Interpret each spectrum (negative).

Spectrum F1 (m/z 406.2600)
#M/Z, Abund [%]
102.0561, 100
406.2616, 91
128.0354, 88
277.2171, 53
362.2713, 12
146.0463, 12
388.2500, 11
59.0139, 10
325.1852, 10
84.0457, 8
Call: Ion formula C23H36NO5-; adduct and structure open. Class: Carboxylic acids and derivatives. Confidence 1.00. CE 27.5.
Peak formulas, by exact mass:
406.2616: precursor
388.2500: C23H34NO4-
277.2171: C18H29O2-
146.0463: C5H8NO4-
128.0354: C5H6NO3-
102.0561: C4H8NO2-
84.0457: C4H6NO-
59.0139: C2H3O2-

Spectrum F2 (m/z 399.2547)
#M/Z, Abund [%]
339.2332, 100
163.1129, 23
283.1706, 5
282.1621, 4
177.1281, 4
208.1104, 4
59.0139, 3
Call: Best ion formula, uncertain: C25H35O4-. Confidence 0.74. CE 27.5.
Peak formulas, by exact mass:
339.2332: C23H31O2-
283.1706: C19H23O2-
163.1129: C11H15O-

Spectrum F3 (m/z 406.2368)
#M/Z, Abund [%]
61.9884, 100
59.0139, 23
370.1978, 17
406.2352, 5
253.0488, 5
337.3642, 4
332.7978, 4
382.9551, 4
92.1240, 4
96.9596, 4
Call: Not annotated. CE 27.5.

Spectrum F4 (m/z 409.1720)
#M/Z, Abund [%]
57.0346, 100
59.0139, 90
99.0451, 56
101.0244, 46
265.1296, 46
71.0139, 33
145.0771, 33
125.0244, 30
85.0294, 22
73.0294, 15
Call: C17H29O11-; most likely C17H30O11 as [M-H]-. No structure assigned. Confidence 0.99. CE 27.5.
Peak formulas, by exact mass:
265.1296: C11H21O7-
125.0244: C6H5O3-
101.0244: C4H5O3-
99.0451: C5H7O2-
85.0294: C4H5O2-
73.0294: C3H5O2-
71.0139: C3H3O2-
59.0139: C2H3O2-
57.0346: C3H5O-

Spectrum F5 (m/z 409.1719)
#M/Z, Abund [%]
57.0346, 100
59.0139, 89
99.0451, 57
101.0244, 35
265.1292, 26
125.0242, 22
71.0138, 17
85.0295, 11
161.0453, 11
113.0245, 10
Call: C17H29O11-; most likely C17H30O11 as [M-H]-. No structure assigned. Confidence 0.99. CE 27.5.
Peak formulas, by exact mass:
265.1292: C11H21O7-
161.0453: C6H9O5-
125.0242: C6H5O3-
113.0245: C5H5O3-
101.0244: C4H5O3-
99.0451: C5H7O2-
85.0295: C4H5O2-
71.0138: C3H3O2-
59.0139: C2H3O2-
57.0346: C3H5O-

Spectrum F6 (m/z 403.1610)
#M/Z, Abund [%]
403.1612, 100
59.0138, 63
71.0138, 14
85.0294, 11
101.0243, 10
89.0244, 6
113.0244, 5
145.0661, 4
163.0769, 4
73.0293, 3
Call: Ion formula C18H27O10-; adduct and structure open. Class: Fatty Acyls. Confidence 1.00. CE 27.5.
Peak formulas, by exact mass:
403.1612: precursor
163.0769: C10H11O2-
145.0661: C10H9O-
113.0244: C5H5O3-
101.0243: C4H5O3-
89.0244: C3H5O3-
85.0294: C4H5O2-
73.0293: C3H5O2-
71.0138: C3H3O2-
59.0138: C2H3O2-

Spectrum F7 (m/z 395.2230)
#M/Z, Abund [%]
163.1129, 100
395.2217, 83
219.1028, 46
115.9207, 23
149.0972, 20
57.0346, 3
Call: Best ion formula, uncertain: C25H31O4-. Confidence 0.72. CE 27.5.
Peak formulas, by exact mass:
395.2217: precursor
219.1028: C13H15O3-
163.1129: C11H15O-
149.0972: C10H13O-

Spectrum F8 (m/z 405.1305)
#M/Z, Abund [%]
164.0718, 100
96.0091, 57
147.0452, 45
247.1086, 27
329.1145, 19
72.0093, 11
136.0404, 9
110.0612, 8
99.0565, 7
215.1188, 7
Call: Best formula C19H22N2O8 as [M-H]-; not identified further. CE 27.5.
Peak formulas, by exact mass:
329.1145: C17H17N2O5-
247.1086: C13H15N2O3-
215.1188: C13H15N2O-
164.0718: C9H10NO2-
147.0452: C9H7O2-
136.0404: C7H6NO2-
110.0612: C6H8NO-
99.0565: C4H7N2O-
96.0091: C4H2NO2-
72.0093: C2H2NO2-

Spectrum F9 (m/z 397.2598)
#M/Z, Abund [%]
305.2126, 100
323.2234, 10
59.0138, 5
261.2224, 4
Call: Best ion formula, uncertain: C22H37O6-. Confidence 0.86. CE 27.5.
Peak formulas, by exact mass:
323.2234: C19H31O4-
305.2126: C19H29O3-
261.2224: C18H29O-
59.0138: C2H3O2-

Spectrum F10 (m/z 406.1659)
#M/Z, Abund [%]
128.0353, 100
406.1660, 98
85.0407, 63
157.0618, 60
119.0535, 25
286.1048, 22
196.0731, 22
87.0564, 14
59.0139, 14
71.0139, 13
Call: C16H28N3O7S-; most likely C16H29N3O7S as [M-H]-. No structure assigned. Confidence 0.91. CE 27.5.
Peak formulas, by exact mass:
406.1660: precursor
286.1048: C11H16N3O6-
196.0731: C8H10N3O3-
157.0618: C6H9N2O3-
128.0353: C5H6NO3-
119.0535: C5H11OS-
87.0564: C3H7N2O-
85.0407: C3H5N2O-
71.0139: C3H3O2-
59.0139: C2H3O2-

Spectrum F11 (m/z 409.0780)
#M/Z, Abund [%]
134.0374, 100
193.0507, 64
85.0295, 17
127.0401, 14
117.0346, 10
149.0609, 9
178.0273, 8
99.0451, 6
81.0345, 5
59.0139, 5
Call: Best ion formula, uncertain: C18H17O11-. Confidence 0.81. CE 27.5.
Peak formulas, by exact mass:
193.0507: C10H9O4-
149.0609: C9H9O2-
134.0374: C8H6O2-•
127.0401: C6H7O3-
117.0346: C8H5O-
99.0451: C5H7O2-
85.0295: C4H5O2-
81.0345: C5H5O-
59.0139: C2H3O2-

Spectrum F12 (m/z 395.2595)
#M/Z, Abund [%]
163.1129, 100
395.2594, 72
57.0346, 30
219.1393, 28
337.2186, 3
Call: C26H35O3-; most likely C26H36O3 as [M-H]-. No structure assigned. Class: Benzene and substituted derivatives. Confidence 1.00. CE 27.5.
Peak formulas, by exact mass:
395.2594: precursor
219.1393: C14H19O2-
163.1129: C11H15O-
57.0346: C3H5O-

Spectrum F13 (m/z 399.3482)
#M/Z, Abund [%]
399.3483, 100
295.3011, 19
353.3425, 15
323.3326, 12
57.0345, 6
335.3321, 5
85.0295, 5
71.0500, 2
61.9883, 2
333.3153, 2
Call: Ion formula C24H47O4-; adduct and structure open. Class: Fatty Acyls. Confidence 1.00. CE 27.5.
Peak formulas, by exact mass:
399.3483: precursor
353.3425: C23H45O2-
335.3321: C23H43O-
333.3153: C23H41O-
323.3326: C22H43O-
295.3011: C20H39O-
85.0295: C4H5O2-
71.0500: C4H7O-
57.0345: C3H5O-

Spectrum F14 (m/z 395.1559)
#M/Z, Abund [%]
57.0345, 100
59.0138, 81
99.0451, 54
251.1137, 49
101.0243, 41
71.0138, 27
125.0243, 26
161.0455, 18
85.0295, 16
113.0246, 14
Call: Ion formula C16H27O11-; adduct and structure open. Confidence 1.00. CE 27.5.
Peak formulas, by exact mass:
251.1137: C10H19O7-
161.0455: C6H9O5-
125.0243: C6H5O3-
113.0246: C5H5O3-
101.0243: C4H5O3-
99.0451: C5H7O2-
85.0295: C4H5O2-
71.0138: C3H3O2-
59.0138: C2H3O2-
57.0345: C3H5O-

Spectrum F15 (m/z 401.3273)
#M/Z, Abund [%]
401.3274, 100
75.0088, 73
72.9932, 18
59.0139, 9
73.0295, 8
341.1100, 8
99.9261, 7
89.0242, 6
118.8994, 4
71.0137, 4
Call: Ion formula C23H45O5-; adduct and structure open. Confidence 0.99. CE 27.5.
Peak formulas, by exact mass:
401.3274: precursor
89.0242: C3H5O3-
75.0088: C2H3O3-
73.0295: C3H5O2-
72.9932: C2HO3-
71.0137: C3H3O2-
59.0139: C2H3O2-

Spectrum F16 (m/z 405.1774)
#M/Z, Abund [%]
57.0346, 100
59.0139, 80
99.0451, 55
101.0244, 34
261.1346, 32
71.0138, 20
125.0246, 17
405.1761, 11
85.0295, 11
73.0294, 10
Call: C18H29O10-; most likely C18H30O10 as [M-H]-. No structure assigned. Class: Saccharolipids. Confidence 0.98. CE 27.5.
Peak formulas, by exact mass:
405.1761: precursor
261.1346: C12H21O6-
125.0246: C6H5O3-
101.0244: C4H5O3-
99.0451: C5H7O2-
85.0295: C4H5O2-
73.0294: C3H5O2-
71.0138: C3H3O2-
59.0139: C2H3O2-
57.0346: C3H5O-

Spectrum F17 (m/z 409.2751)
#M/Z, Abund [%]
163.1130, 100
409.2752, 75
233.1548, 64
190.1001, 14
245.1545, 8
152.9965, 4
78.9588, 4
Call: C27H37O3-; most likely C27H38O3 as [M-H]-. No structure assigned. Class: Benzene and substituted derivatives. Confidence 0.96. CE 27.5.
Possible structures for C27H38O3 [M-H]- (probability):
Cc1cc(Cc2cc(C)cc(C(C)(C)C)c2OC(=O)C(C)C)c(O)c(C(C)(C)C)c1 0.30
Cc1cc(CCC(=O)CCc2cc(C)c(O)c(C(C)(C)C)c2)cc(C(C)(C)C)c1O (in silico) 0.04
CCCC(=O)Oc1c(Cc2cc(C)cc(C(C)(C)C)c2O)cc(C)cc1C(C)(C)C 0.03
not listed 0.63
Peak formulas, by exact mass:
409.2752: precursor
245.1545: C16H21O2-
233.1548: C15H21O2-
190.1001: C12H14O2-•
163.1130: C11H15O-

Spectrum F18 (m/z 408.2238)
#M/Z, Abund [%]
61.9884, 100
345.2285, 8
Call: Precursor ion composition C18H34NO9-; no structure assigned. CE 27.5.

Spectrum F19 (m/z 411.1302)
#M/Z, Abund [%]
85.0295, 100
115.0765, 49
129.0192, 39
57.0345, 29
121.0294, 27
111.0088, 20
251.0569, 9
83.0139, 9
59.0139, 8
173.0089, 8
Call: Best ion formula, uncertain: C19H23O10-. Confidence 0.77. CE 27.5.
Peak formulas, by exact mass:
173.0089: C6H5O6-
129.0192: C5H5O4-
121.0294: C7H5O2-
115.0765: C6H11O2-
111.0088: C5H3O3-
85.0295: C4H5O2-
83.0139: C4H3O2-
59.0139: C2H3O2-
57.0345: C3H5O-

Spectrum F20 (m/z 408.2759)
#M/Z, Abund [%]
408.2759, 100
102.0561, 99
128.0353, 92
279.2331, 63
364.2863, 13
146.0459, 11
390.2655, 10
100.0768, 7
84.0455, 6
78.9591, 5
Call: Ion formula C23H38NO5-; adduct and structure open. Class: Carboxylic acids and derivatives. Confidence 1.00. CE 27.5.
Peak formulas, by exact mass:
408.2759: precursor
390.2655: C23H36NO4-
364.2863: C22H38NO3-
279.2331: C18H31O2-
146.0459: C5H8NO4-
128.0353: C5H6NO3-
102.0561: C4H8NO2-
100.0768: C5H10NO-
84.0455: C4H6NO-

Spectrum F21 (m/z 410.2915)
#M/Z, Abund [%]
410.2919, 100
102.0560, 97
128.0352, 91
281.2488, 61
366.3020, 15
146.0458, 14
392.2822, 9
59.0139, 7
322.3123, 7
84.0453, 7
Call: Ion formula C23H40NO5-; adduct and structure open. Class: Carboxylic acids and derivatives. Confidence 1.00. CE 27.5.
Peak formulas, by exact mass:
410.2919: precursor
366.3020: C22H40NO3-
322.3123: C21H40NO-
281.2488: C18H33O2-
146.0458: C5H8NO4-
128.0352: C5H6NO3-
102.0560: C4H8NO2-
84.0453: C4H6NO-
59.0139: C2H3O2-

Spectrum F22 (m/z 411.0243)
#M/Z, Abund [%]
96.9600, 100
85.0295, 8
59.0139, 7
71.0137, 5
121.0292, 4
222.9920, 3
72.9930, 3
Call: Best ion formula, uncertain: C13H15O13S-. Confidence 0.61. CE 27.5.
Peak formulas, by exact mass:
96.9600: HO4S-
85.0295: C4H5O2-
71.0137: C3H3O2-
59.0139: C2H3O2-

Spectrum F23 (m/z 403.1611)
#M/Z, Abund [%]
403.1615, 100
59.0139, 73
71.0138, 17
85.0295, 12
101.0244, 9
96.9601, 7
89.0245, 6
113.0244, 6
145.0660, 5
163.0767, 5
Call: Ion formula C18H27O10-; adduct and structure open. Class: Fatty Acyls. Confidence 1.00. CE 27.5.
Peak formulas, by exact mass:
403.1615: precursor
163.0767: C10H11O2-
145.0660: C10H9O-
113.0244: C5H5O3-
101.0244: C4H5O3-
89.0245: C3H5O3-
85.0295: C4H5O2-
71.0138: C3H3O2-
59.0139: C2H3O2-

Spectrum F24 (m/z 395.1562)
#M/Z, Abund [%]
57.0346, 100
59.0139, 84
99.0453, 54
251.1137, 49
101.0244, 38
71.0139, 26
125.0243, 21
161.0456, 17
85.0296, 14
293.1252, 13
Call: Ion formula C16H27O11-; adduct and structure open. Confidence 1.00. CE 27.5.
Peak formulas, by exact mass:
251.1137: C10H19O7-
161.0456: C6H9O5-
125.0243: C6H5O3-
101.0244: C4H5O3-
99.0453: C5H7O2-
85.0296: C4H5O2-
71.0139: C3H3O2-
59.0139: C2H3O2-
57.0346: C3H5O-

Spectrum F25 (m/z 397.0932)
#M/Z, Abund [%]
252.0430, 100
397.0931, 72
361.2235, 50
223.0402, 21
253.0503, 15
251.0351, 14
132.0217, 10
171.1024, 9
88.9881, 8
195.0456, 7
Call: C21H17O8-; most likely C21H18O8 as [M-H]-. No structure assigned. Class: Isoflavonoids. Confidence 0.95. CE 27.5.
Peak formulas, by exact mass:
397.0931: precursor
253.0503: C15H9O4-
252.0430: C15H8O4-•
195.0456: C13H7O2-
88.9881: C2HO4-

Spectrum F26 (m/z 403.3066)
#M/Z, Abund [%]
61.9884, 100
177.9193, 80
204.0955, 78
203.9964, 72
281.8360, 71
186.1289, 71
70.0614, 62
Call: No annotation. CE 27.5.

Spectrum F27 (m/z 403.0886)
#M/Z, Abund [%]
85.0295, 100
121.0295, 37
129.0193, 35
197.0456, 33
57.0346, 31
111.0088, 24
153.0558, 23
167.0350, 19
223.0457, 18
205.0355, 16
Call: C16H19O12-; most likely C16H20O12 as [M-H]-. No structure assigned. Confidence 0.98. CE 27.5.
Peak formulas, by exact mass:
223.0457: C7H11O8-
205.0355: C7H9O7-
197.0456: C9H9O5-
167.0350: C8H7O4-
153.0558: C8H9O3-
129.0193: C5H5O4-
121.0295: C7H5O2-
111.0088: C5H3O3-
85.0295: C4H5O2-
57.0346: C3H5O-

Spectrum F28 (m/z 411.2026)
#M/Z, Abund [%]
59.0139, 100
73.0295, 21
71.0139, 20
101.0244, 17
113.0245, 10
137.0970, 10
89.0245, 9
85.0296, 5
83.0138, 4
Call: C21H31O8-; most likely C21H32O8 as [M-H]-. No structure assigned. Confidence 0.97. CE 27.5.
Possible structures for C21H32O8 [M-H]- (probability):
CC(=O)OCC1OC(OC(C)C=CC2C(C)=CC(=O)CC2(C)C)C(O)C(O)C1O 0.29
CC(=O)OC1C(OC(C)C=CC2C(C)=CC(=O)CC2(C)C)OC(CO)C(O)C1O (in silico) 0.03
not listed 0.68
Peak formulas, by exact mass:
137.0970: C9H13O-
113.0245: C5H5O3-
101.0244: C4H5O3-
89.0245: C3H5O3-
85.0296: C4H5O2-
83.0138: C4H3O2-
73.0295: C3H5O2-
71.0139: C3H3O2-
59.0139: C2H3O2-

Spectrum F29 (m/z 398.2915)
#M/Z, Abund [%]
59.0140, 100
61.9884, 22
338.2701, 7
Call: Ion formula C22H40NO5-; adduct and structure open. Confidence 0.99. CE 27.5.
Peak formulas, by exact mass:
338.2701: C20H36NO3-
59.0140: C2H3O2-

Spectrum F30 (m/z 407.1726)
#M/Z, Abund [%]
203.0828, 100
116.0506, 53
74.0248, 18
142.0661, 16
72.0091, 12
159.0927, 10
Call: Ion formula C22H23N4O4-; adduct and structure open. Class: Carboxylic acids and derivatives. Confidence 0.99. CE 27.5.
Peak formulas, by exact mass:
203.0828: C11H11N2O2-
159.0927: C10H11N2-
142.0661: C10H8N-
116.0506: C8H6N-
74.0248: C2H4NO2-
72.0091: C2H2NO2-

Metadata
Organism listed for the study: Glycine max
Mass spectrometer: Q Exactive
Study: Reference metabolome of Glycine max, several tissues, redundant spectra removed
